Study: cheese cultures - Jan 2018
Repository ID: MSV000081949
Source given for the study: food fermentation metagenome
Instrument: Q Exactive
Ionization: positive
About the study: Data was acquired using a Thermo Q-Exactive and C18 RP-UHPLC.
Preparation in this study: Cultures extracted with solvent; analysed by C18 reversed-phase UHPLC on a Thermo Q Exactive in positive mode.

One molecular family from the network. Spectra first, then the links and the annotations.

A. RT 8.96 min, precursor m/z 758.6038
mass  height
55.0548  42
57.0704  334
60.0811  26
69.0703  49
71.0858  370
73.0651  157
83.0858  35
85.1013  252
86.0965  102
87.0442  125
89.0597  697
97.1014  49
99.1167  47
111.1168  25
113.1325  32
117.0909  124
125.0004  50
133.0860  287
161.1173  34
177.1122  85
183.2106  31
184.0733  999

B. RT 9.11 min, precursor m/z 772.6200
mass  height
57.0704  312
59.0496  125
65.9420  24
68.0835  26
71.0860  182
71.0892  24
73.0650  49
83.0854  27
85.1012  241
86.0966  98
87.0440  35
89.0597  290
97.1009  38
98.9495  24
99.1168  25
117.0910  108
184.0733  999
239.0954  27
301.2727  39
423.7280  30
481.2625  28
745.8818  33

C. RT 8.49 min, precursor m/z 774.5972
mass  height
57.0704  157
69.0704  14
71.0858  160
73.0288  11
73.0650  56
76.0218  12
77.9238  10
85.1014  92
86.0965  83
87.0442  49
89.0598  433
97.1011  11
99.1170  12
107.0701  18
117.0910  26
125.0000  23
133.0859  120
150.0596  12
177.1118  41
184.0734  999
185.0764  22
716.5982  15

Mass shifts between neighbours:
C = A +O (15.9933)
C = B +O -CH2 (1.9772)

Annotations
C: Level 3: PC 35:1 | C43H84NO8P | [M+H]+.
A: Formula only (level 4): ion C43H85NO7P+; adduct uncertain.
B: [M+H]+ of PC O-36:2, C44H86NO7P (rule-based lipid annotation).
